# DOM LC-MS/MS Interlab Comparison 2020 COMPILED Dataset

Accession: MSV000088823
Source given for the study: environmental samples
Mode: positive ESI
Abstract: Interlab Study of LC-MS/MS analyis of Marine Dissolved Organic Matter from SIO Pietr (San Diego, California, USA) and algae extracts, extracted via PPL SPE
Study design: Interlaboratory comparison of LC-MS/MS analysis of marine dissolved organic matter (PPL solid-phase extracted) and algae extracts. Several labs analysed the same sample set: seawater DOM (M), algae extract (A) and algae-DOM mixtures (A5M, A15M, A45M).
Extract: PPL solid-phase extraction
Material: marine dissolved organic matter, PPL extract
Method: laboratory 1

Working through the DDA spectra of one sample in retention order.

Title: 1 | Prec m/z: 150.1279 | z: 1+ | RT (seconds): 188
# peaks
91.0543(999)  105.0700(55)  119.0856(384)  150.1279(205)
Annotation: Ion formula C10H16N+; adduct and structure open. Likely class: Benzene and substituted derivatives. Confidence 1.00.
Peaks:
- 150.1279: C10H16N+ precursor
- 119.0856: C9H11+ (CH5N lost)
- 105.0700: C8H9+ (C2H7N lost)
- 91.0543: C7H7+ (C3H9N lost)

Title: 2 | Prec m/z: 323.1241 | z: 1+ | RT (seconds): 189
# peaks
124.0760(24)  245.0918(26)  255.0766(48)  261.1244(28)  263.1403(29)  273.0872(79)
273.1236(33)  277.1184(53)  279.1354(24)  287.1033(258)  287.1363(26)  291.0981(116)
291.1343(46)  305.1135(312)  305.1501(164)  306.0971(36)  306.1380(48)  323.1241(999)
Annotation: Ion formula C15H19N2O6+; adduct and structure open. Confidence 0.99.
Peaks:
- 323.1241: C15H19N2O6+ precursor
- 306.0971: C15H16NO6+ (NH3 lost)
- 305.1135: C15H17N2O5+ (H2O lost)
- 291.0981: C14H15N2O5+ (CH4O lost)
- 287.1033: C15H15N2O4+ (2 H2O lost)
- 277.1184: C14H17N2O4+ (CH2O2 lost)
- 273.0872: C14H13N2O4+ (CH6O2 lost)
- 261.1244: C14H17N2O3+ (CH2O3 lost)
- 255.0766: C14H11N2O3+ (CH8O3 lost)
- 245.0918: C13H13N2O3+ (C2H6O3 lost)
- 124.0760: C7H10NO+

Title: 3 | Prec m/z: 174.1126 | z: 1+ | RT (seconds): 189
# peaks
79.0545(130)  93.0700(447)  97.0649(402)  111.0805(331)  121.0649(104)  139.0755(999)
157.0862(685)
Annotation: C8H16NO3+; most likely C8H12O3 as [M+NH4]+. No structure assigned. Confidence 0.93.
Peaks:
- 157.0862: C8H13O3+ (NH3 lost)
- 139.0755: C8H11O2+ (H2O + NH3 lost)
- 121.0649: C8H9O+ (2 H2O + NH3 lost)
- 111.0805: C7H11O+ (CH5NO2 lost)
- 97.0649: C6H9O+ (C2H7NO2 lost)
- 93.0700: C7H9+ (CH7NO3 lost)
- 79.0545: C6H7+ (C2H9NO3 lost)

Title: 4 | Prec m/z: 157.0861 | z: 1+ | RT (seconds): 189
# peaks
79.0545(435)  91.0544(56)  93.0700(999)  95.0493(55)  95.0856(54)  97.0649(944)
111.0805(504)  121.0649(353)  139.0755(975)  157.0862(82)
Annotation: Ion formula C8H13O3+; adduct and structure open. Confidence 1.00.
Peaks:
- 157.0862: C8H13O3+ precursor
- 139.0755: C8H11O2+ (H2O lost)
- 121.0649: C8H9O+ (2 H2O lost)
- 111.0805: C7H11O+ (CH2O2 lost)
- 97.0649: C6H9O+ (C2H4O2 lost)
- 95.0856: C7H11+ (CH2O3 lost)
- 95.0493: C6H7O+ (C2H6O2 lost)
- 93.0700: C7H9+ (CH2O2 + H2O lost)
- 91.0544: C7H7+ (CH6O3 lost)
- 79.0545: C6H7+ (C2H6O3 lost)

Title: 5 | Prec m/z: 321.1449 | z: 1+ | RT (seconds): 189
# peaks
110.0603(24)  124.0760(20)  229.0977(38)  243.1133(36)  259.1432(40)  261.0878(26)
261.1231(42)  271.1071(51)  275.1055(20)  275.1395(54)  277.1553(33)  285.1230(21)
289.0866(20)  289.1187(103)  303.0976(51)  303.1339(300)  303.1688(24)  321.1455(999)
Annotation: Ion formula C16H21N2O5+; adduct and structure open. Confidence 1.00.
Peaks:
- 321.1455: C16H21N2O5+ precursor
- 303.1339: C16H19N2O4+ (H2O lost)
- 289.1187: C15H17N2O4+ (CH4O lost)
- 285.1230: C16H17N2O3+ (2 H2O lost)
- 277.1553: C15H21N2O3+ (CO2 lost)
- 275.1395: C15H19N2O3+ (CH2O2 lost)
- 271.1071: C15H15N2O3+ (CH6O2 lost)
- 261.1231: C14H17N2O3+ (C2H4O2 lost)
- 261.0878: C13H13N2O4+ (C3H8O lost)
- 243.1133: C14H15N2O2+ (C2H6O3 lost)
- 229.0977: C13H13N2O2+ (C3H8O3 lost)
- 124.0760: C7H10NO+
- 110.0603: C6H8NO+

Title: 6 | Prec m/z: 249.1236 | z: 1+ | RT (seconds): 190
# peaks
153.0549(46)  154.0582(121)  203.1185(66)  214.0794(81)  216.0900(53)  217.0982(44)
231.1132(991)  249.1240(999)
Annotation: C13H17N2O3+; most likely C13H16N2O3 as [M+H]+. No structure assigned. Confidence 0.71.
Peaks:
- 249.1240: C13H17N2O3+ precursor
- 231.1132: C13H15N2O2+ (H2O lost)
- 217.0982: C12H13N2O2+ (CH4O lost)
- 203.1185: C12H15N2O+ (CH2O2 lost)
- 153.0549: C8H9O3+ (C5H8N2 lost)
Possible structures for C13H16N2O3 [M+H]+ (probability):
- CC1=C(N2CC2)C(=O)C(CCO)=C(N2CC2)C1=O: 7%
- Cc1c(CO)c2c(n1C)C(=O)C=C(N(C)C)C2=O: 7%
- other: 86%

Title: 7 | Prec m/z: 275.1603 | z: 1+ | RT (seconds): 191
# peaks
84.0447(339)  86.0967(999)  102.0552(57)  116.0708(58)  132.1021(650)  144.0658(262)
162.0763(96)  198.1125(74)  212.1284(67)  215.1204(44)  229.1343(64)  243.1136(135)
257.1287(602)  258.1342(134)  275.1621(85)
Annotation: C12H23N2O5+; most likely C12H22N2O5 as [M+H]+. No structure assigned. Likely class: Carboxylic acids and derivatives. Confidence 0.95.
Peaks:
- 275.1621: C12H23N2O5+ precursor
- 212.1284: C11H18NO3+ (CH5NO2 lost)
- 198.1125: C10H16NO3+ (C2H7NO2 lost)
- 162.0763: C6H12NO4+
- 144.0658: C6H10NO3+
- 132.1021: C6H14NO2+
- 116.0708: C5H10NO2+
- 102.0552: C4H8NO2+
- 86.0967: C5H12N+
- 84.0447: C4H6NO+

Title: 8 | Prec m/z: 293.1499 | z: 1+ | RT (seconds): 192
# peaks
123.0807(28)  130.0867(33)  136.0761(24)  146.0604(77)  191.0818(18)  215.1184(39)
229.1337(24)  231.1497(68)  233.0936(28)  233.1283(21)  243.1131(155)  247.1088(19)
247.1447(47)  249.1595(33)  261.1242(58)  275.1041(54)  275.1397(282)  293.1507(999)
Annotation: C15H21N2O4+; most likely C15H20N2O4 as [M+H]+. No structure assigned. Confidence 0.91.
Peaks:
- 293.1507: C15H21N2O4+ precursor
- 275.1397: C15H19N2O3+ (H2O lost)
- 261.1242: C14H17N2O3+ (CH4O lost)
- 249.1595: C14H21N2O2+ (CO2 lost)
- 247.1447: C14H19N2O2+ (CH2O2 lost)
- 247.1088: C13H15N2O3+ (C2H6O lost)
- 243.1131: C14H15N2O2+ (CH6O2 lost)
- 233.1283: C13H17N2O2+ (C2H4O2 lost)
- 231.1497: C14H19N2O+ (CH2O3 lost)
- 229.1337: C14H17N2O+ (CH2O2 + H2O lost)
- 215.1184: C13H15N2O+ (C2H6O3 lost)
- 191.0818: C10H11N2O2+
- 146.0604: C9H8NO+
- 136.0761: C8H10NO+
- 130.0867: C6H12NO2+
- 123.0807: C8H11O+

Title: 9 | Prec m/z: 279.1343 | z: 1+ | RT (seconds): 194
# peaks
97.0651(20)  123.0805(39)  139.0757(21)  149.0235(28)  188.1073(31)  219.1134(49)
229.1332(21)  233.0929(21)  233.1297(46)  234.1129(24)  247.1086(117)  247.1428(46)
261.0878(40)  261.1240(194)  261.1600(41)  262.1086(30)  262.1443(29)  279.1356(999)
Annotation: Best ion formula, uncertain: C14H19N2O4+. Confidence 0.86.
Peaks:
- 279.1356: C14H19N2O4+ precursor
- 262.1086: C14H16NO4+ (NH3 lost)
- 261.1240: C14H17N2O3+ (H2O lost)
- 247.1086: C13H15N2O3+ (CH4O lost)
- 234.1129: C13H16NO3+ (CH3NO lost)
- 233.1297: C13H17N2O2+ (CH2O2 lost)
- 233.0929: C12H13N2O3+ (C2H6O lost)
- 219.1134: C12H15N2O2+ (C2H4O2 lost)
- 188.1073: C12H14NO+ (C2H5NO3 lost)
- 149.0235: C8H5O3+
- 139.0757: C8H11O2+
- 123.0805: C8H11O+
- 97.0651: C6H9O+

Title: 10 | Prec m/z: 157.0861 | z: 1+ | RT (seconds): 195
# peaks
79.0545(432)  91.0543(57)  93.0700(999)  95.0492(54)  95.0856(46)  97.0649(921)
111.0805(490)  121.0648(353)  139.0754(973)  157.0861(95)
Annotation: Ion formula C8H13O3+; adduct and structure open. Confidence 1.00.
Peaks:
- 157.0861: C8H13O3+ precursor
- 139.0754: C8H11O2+ (H2O lost)
- 121.0648: C8H9O+ (2 H2O lost)
- 111.0805: C7H11O+ (CH2O2 lost)
- 97.0649: C6H9O+ (C2H4O2 lost)
- 95.0856: C7H11+ (CH2O3 lost)
- 95.0492: C6H7O+ (C2H6O2 lost)
- 93.0700: C7H9+ (CH2O2 + H2O lost)
- 91.0543: C7H7+ (CH6O3 lost)
- 79.0545: C6H7+ (C2H6O3 lost)

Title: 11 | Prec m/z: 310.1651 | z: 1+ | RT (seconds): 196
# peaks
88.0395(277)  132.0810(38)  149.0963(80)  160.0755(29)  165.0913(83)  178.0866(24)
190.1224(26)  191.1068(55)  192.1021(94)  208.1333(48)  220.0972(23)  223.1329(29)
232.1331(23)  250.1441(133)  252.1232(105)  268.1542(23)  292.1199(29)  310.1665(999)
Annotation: Ion formula C16H24NO5+; adduct and structure open. Confidence 1.00.
Peaks:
- 310.1665: C16H24NO5+ precursor
- 268.1542: C14H22NO4+ (C2H2O lost)
- 252.1232: C13H18NO4+ (C3H6O lost)
- 250.1441: C14H20NO3+ (C2H4O2 lost)
- 232.1331: C14H18NO2+ (C2H6O3 lost)
- 223.1329: C13H19O3+ (C3H5NO2 lost)
- 220.0972: C12H14NO3+ (C4H10O2 lost)
- 208.1333: C12H18NO2+
- 192.1021: C11H14NO2+
- 191.1068: C12H15O2+
- 190.1224: C12H16NO+
- 178.0866: C10H12NO2+
- 165.0913: C10H13O2+
- 160.0755: C10H10NO+
- 149.0963: C10H13O+
- 132.0810: C9H10N+
- 88.0395: C3H6NO2+

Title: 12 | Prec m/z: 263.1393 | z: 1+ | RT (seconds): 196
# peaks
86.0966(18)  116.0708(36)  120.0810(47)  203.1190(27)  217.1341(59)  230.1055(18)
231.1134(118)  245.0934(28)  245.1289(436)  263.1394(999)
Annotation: Ion formula C14H19N2O3+; adduct and structure open. Confidence 1.00.
Peaks:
- 263.1394: C14H19N2O3+ precursor
- 245.1289: C14H17N2O2+ (H2O lost)
- 231.1134: C13H15N2O2+ (CH4O lost)
- 217.1341: C13H17N2O+ (CH2O2 lost)
- 203.1190: C12H15N2O+ (C2H4O2 lost)
- 120.0810: C8H10N+
- 116.0708: C5H10NO2+
- 86.0966: C5H12N+

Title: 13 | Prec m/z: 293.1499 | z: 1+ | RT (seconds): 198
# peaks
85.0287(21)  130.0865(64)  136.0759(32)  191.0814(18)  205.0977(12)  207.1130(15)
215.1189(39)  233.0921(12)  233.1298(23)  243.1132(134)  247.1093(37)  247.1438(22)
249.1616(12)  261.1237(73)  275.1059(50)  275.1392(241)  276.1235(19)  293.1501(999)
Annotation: Best ion formula, uncertain: C15H21N2O4+. Confidence 0.84.
Peaks:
- 293.1501: C15H21N2O4+ precursor
- 276.1235: C15H18NO4+ (NH3 lost)
- 275.1392: C15H19N2O3+ (H2O lost)
- 261.1237: C14H17N2O3+ (CH4O lost)
- 247.1438: C14H19N2O2+ (CH2O2 lost)
- 243.1132: C14H15N2O2+ (CH6O2 lost)
- 233.0921: C12H13N2O3+ (C3H8O lost)
- 215.1189: C13H15N2O+ (C2H6O3 lost)
- 207.1130: C11H15N2O2+ (C4H6O2 lost)
- 205.0977: C11H13N2O2+ (C4H8O2 lost)
- 191.0814: C10H11N2O2+
- 136.0759: C8H10NO+
- 130.0865: C6H12NO2+
- 85.0287: C4H5O2+

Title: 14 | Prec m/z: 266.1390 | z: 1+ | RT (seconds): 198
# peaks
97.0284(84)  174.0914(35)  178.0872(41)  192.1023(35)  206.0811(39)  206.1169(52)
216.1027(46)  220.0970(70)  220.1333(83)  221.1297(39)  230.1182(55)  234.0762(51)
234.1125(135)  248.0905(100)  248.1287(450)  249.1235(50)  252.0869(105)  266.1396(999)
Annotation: Ion formula C14H20NO4+; adduct and structure open. Confidence 1.00.
Peaks:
- 266.1396: C14H20NO4+ precursor
- 248.1287: C14H18NO3+ (H2O lost)
- 234.1125: C13H16NO3+ (CH4O lost)
- 230.1182: C14H16NO2+ (2 H2O lost)
- 220.1333: C13H18NO2+ (CH2O2 lost)
- 220.0970: C12H14NO3+ (C2H6O lost)
- 216.1027: C13H14NO2+ (CH6O2 lost)
- 206.1169: C12H16NO2+ (C2H4O2 lost)
- 206.0811: C11H12NO3+ (C3H8O lost)
- 192.1023: C11H14NO2+ (C3H6O2 lost)
- 178.0872: C10H12NO2+ (C4H8O2 lost)
- 174.0914: C11H12NO+ (C3H8O3 lost)
- 97.0284: C5H5O2+

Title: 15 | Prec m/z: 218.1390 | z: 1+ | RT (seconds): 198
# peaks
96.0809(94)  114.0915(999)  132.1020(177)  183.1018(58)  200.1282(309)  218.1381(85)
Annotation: Ion formula C10H20NO4+; adduct and structure open. Confidence 1.00.
Peaks:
- 218.1381: C10H20NO4+ precursor
- 200.1282: C10H18NO3+ (H2O lost)
- 183.1018: C10H15O3+ (H2O + NH3 lost)
- 132.1020: C6H14NO2+ (C4H6O2 lost)
- 114.0915: C6H12NO+
- 96.0809: C6H10N+

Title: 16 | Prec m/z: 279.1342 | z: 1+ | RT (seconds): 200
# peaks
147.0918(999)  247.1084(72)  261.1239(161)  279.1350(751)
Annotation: Ion formula C14H19N2O4+; adduct and structure open. Likely class: Nucleoside and nucleotide analogues. Confidence 1.00.
Peaks:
- 279.1350: C14H19N2O4+ precursor
- 261.1239: C14H17N2O3+ (H2O lost)
- 247.1084: C13H15N2O3+ (CH4O lost)
- 147.0918: C9H11N2+

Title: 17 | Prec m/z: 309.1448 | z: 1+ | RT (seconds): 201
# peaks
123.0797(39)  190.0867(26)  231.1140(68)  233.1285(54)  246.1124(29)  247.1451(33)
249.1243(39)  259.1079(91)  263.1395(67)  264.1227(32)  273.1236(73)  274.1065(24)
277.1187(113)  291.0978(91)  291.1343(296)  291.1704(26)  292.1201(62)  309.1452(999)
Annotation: Ion formula C15H21N2O5+; adduct and structure open. Confidence 1.00.
Peaks:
- 309.1452: C15H21N2O5+ precursor
- 291.1343: C15H19N2O4+ (H2O lost)
- 277.1187: C14H17N2O4+ (CH4O lost)
- 273.1236: C15H17N2O3+ (2 H2O lost)
- 264.1227: C14H18NO4+ (CH3NO lost)
- 263.1395: C14H19N2O3+ (CH2O2 lost)
- 259.1079: C14H15N2O3+ (CH6O2 lost)
- 249.1243: C13H17N2O3+ (C2H4O2 lost)
- 247.1451: C14H19N2O2+ (CH2O3 lost)
- 246.1124: C14H16NO3+ (CH5NO2 lost)
- 233.1285: C13H17N2O2+ (C2H4O3 lost)
- 231.1140: C13H15N2O2+ (C2H6O3 lost)
- 190.0867: C11H12NO2+
- 123.0797: C8H11O+

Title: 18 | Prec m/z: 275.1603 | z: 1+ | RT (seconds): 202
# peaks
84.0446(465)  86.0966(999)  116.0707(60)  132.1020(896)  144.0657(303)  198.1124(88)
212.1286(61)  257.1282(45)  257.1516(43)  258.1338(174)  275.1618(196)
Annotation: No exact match. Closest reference: gamma-Glutamylleucine, CC(C)CC(N=C(O)CCC(N)C(=O)O)C(=O)O ([M+H]+ 261.1445), shifted by +14.0157 (+CH2). 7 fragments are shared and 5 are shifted. So [M+H]+ of C12H22N2O5. Most simply one more CH2 (methylated form or homolog), position undetermined.
Peaks:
- 275.1618: C12H23N2O5+ precursor
- 258.1338: C12H20NO5+ (NH3 lost)
- 212.1286: C11H18NO3+ (CH5NO2 lost)
- 198.1124: C10H16NO3+ (C2H7NO2 lost)
- 144.0657: C6H10NO3+
- 132.1020: C6H14NO2+
- 116.0707: C5H10NO2+
- 86.0966: C5H12N+
- 84.0446: C4H6NO+

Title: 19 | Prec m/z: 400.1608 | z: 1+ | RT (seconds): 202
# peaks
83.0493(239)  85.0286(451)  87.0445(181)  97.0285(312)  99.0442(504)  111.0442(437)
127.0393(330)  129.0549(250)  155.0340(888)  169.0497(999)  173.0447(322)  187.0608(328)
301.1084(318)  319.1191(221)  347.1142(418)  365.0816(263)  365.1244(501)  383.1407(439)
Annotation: C18H26NO9+; most likely C18H22O9 as [M+NH4]+. No structure assigned. Confidence 0.98.
Peaks:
- 365.1244: C18H21O8+ (H2O + NH3 lost)
- 301.1084: C17H17O5+ (CH9NO4 lost)
- 187.0608: C8H11O5+
- 173.0447: C7H9O5+
- 169.0497: C8H9O4+
- 155.0340: C7H7O4+
- 129.0549: C6H9O3+
- 127.0393: C6H7O3+
- 111.0442: C6H7O2+
- 99.0442: C5H7O2+
- 97.0285: C5H5O2+
- 87.0445: C4H7O2+
- 85.0286: C4H5O2+
- 83.0493: C5H7O+

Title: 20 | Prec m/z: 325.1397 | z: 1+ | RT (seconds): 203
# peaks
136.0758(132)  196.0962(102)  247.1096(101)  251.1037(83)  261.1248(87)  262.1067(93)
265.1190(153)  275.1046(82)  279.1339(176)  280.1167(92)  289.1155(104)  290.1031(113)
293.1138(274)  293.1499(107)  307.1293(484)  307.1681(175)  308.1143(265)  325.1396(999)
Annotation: Ion formula C15H21N2O6+; adduct and structure open. Confidence 0.99.
Peaks:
- 325.1396: C15H21N2O6+ precursor
- 307.1293: C15H19N2O5+ (H2O lost)
- 293.1138: C14H17N2O5+ (CH4O lost)
- 290.1031: C15H16NO5+ (H2O + NH3 lost)
- 279.1339: C14H19N2O4+ (CH2O2 lost)
- 265.1190: C13H17N2O4+ (C2H4O2 lost)
- 262.1067: C14H16NO4+ (CH5NO2 lost)
- 251.1037: C12H15N2O4+ (C3H6O2 lost)
- 196.0962: C10H14NO3+
- 136.0758: C8H10NO+

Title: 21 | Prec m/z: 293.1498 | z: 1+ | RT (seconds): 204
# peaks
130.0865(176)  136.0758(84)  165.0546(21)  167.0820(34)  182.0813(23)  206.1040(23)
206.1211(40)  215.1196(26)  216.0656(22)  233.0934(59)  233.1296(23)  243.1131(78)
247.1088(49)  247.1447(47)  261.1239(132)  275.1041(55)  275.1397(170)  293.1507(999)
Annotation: Ion formula C15H21N2O4+; adduct and structure open. Confidence 0.99.
Peaks:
- 293.1507: C15H21N2O4+ precursor
- 275.1397: C15H19N2O3+ (H2O lost)
- 261.1239: C14H17N2O3+ (CH4O lost)
- 247.1447: C14H19N2O2+ (CH2O2 lost)
- 247.1088: C13H15N2O3+ (C2H6O lost)
- 243.1131: C14H15N2O2+ (CH6O2 lost)
- 233.1296: C13H17N2O2+ (C2H4O2 lost)
- 216.0656: C12H10NO3+ (C3H11NO lost)
- 182.0813: C9H12NO3+
- 167.0820: C8H11N2O2+
- 165.0546: C9H9O3+
- 136.0758: C8H10NO+
- 130.0865: C6H12NO2+

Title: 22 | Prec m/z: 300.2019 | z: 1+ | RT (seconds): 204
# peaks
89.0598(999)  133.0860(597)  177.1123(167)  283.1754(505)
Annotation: Best structure, with high confidence: Hexaethylene glycol, OCCOCCOCCOCCOCCOCCO (C12H26O7, [M+NH4]+). Likely class: Organooxygen compounds. Confidence 0.95.
Peaks:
- 283.1754: C12H27O7+ (NH3 lost)
- 133.0860: C6H13O3+
- 89.0598: C4H9O2+
Possible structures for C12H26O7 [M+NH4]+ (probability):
- Hexaethylene glycol, OCCOCCOCCOCCOCCOCCO: 95%
- other: 5%

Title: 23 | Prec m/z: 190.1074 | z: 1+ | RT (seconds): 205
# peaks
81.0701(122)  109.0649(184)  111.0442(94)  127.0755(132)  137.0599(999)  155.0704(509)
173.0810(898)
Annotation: Ion formula C8H16NO4+; adduct and structure open. Confidence 1.00.
Peaks:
- 173.0810: C8H13O4+ (NH3 lost)
- 155.0704: C8H11O3+ (H2O + NH3 lost)
- 137.0599: C8H9O2+ (2 H2O + NH3 lost)
- 127.0755: C7H11O2+ (CH5NO2 lost)
- 111.0442: C6H7O2+ (C2H9NO2 lost)
- 109.0649: C7H9O+ (CH7NO3 lost)
- 81.0701: C6H9+

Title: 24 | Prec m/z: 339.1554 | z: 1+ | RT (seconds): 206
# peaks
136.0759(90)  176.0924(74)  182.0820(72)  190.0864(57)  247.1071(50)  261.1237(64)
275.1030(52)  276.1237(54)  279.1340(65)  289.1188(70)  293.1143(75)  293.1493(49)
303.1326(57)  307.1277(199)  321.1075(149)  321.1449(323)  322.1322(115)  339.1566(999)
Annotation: Ion formula C16H23N2O6+; adduct and structure open. Confidence 0.99.
Peaks:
- 339.1566: C16H23N2O6+ precursor
- 321.1449: C16H21N2O5+ (H2O lost)
- 293.1493: C15H21N2O4+ (CH2O2 lost)
- 293.1143: C14H17N2O5+ (C2H6O lost)
- 289.1188: C15H17N2O4+ (CH6O2 lost)
- 279.1340: C14H19N2O4+ (C2H4O2 lost)
- 276.1237: C15H18NO4+ (CH5NO2 lost)
- 275.1030: C14H15N2O4+ (C2H8O2 lost)
- 261.1237: C14H17N2O3+ (C2H6O3 lost)
- 247.1071: C13H15N2O3+ (C3H8O3 lost)
- 190.0864: C11H12NO2+
- 182.0820: C9H12NO3+
- 176.0924: C7H14NO4+
- 136.0759: C8H10NO+

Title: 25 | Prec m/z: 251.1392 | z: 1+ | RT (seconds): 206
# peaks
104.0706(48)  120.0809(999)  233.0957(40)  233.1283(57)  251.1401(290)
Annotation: C13H19N2O3+; most likely C13H18N2O3 as [M+H]+. No structure assigned. Likely class: Carboxylic acids and derivatives. Confidence 0.93.
Peaks:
- 251.1401: C13H19N2O3+ precursor
- 233.1283: C13H17N2O2+ (H2O lost)
- 120.0809: C8H10N+
- 104.0706: C4H10NO2+
Possible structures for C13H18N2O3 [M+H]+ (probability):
- CC(C(=O)NCC(=O)O)C(N)Cc1ccccc1 (in silico): 13%
- other: 87%

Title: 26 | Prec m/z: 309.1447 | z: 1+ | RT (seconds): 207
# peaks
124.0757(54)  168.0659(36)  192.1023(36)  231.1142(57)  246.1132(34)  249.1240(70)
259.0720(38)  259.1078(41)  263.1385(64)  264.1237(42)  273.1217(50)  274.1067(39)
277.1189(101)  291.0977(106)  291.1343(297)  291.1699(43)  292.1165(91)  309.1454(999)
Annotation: Ion formula C15H21N2O5+; adduct and structure open. Confidence 1.00.
Peaks:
- 309.1454: C15H21N2O5+ precursor
- 291.1343: C15H19N2O4+ (H2O lost)
- 277.1189: C14H17N2O4+ (CH4O lost)
- 264.1237: C14H18NO4+ (CH3NO lost)
- 263.1385: C14H19N2O3+ (CH2O2 lost)
- 259.1078: C14H15N2O3+ (CH6O2 lost)
- 249.1240: C13H17N2O3+ (C2H4O2 lost)
- 246.1132: C14H16NO3+ (CH5NO2 lost)
- 192.1023: C11H14NO2+
- 168.0659: C8H10NO3+
- 124.0757: C7H10NO+

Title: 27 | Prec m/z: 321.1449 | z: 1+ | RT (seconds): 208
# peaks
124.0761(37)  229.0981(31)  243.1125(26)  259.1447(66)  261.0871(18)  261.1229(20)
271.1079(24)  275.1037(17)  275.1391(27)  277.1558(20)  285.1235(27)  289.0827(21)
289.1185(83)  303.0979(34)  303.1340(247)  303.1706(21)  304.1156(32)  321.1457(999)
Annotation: Ion formula C16H21N2O5+; adduct and structure open. Confidence 1.00.
Peaks:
- 321.1457: C16H21N2O5+ precursor
- 303.1340: C16H19N2O4+ (H2O lost)
- 289.1185: C15H17N2O4+ (CH4O lost)
- 285.1235: C16H17N2O3+ (2 H2O lost)
- 277.1558: C15H21N2O3+ (CO2 lost)
- 275.1391: C15H19N2O3+ (CH2O2 lost)
- 275.1037: C14H15N2O4+ (C2H6O lost)
- 271.1079: C15H15N2O3+ (CH6O2 lost)
- 261.1229: C14H17N2O3+ (C2H4O2 lost)
- 261.0871: C13H13N2O4+ (C3H8O lost)
- 259.1447: C15H19N2O2+ (CH2O3 lost)
- 243.1125: C14H15N2O2+ (C2H6O3 lost)
- 229.0981: C13H13N2O2+ (C3H8O3 lost)
- 124.0761: C7H10NO+

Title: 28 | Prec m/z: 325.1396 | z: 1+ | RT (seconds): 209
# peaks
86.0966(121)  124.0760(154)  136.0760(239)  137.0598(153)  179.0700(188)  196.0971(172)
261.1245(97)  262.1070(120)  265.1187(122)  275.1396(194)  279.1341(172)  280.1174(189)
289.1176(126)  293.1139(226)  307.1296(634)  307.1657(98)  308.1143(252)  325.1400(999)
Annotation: C15H21N2O6+; most likely C15H20N2O6 as [M+H]+. No structure assigned. Likely class: Carboxylic acids and derivatives. Confidence 0.95.
Peaks:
- 325.1400: C15H21N2O6+ precursor
- 307.1296: C15H19N2O5+ (H2O lost)
- 293.1139: C14H17N2O5+ (CH4O lost)
- 280.1174: C14H18NO5+ (CH3NO lost)
- 279.1341: C14H19N2O4+ (CH2O2 lost)
- 265.1187: C13H17N2O4+ (C2H4O2 lost)
- 262.1070: C14H16NO4+ (CH5NO2 lost)
- 261.1245: C14H17N2O3+ (CH2O2 + H2O lost)
- 196.0971: C10H14NO3+
- 179.0700: C10H11O3+
- 137.0598: C8H9O2+
- 136.0760: C8H10NO+
- 124.0760: C7H10NO+
- 86.0966: C5H12N+

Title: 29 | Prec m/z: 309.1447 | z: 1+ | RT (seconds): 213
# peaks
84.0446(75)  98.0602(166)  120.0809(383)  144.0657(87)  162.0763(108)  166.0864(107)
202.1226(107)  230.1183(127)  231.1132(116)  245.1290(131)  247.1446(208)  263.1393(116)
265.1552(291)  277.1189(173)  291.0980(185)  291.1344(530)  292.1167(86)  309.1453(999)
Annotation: Ion formula C15H21N2O5+; adduct and structure open. Confidence 1.00.
Peaks:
- 309.1453: C15H21N2O5+ precursor
- 291.1344: C15H19N2O4+ (H2O lost)
- 277.1189: C14H17N2O4+ (CH4O lost)
- 265.1552: C14H21N2O3+ (CO2 lost)
- 263.1393: C14H19N2O3+ (CH2O2 lost)
- 247.1446: C14H19N2O2+ (CH2O3 lost)
- 245.1290: C14H17N2O2+ (CH2O2 + H2O lost)
- 231.1132: C13H15N2O2+ (C2H6O3 lost)
- 230.1183: C14H16NO2+ (CH5NO3 lost)
- 202.1226: C13H16NO+
- 166.0864: C9H12NO2+
- 162.0763: C6H12NO4+
- 144.0657: C6H10NO3+
- 120.0809: C8H10N+
- 98.0602: C5H8NO+
- 84.0446: C4H6NO+
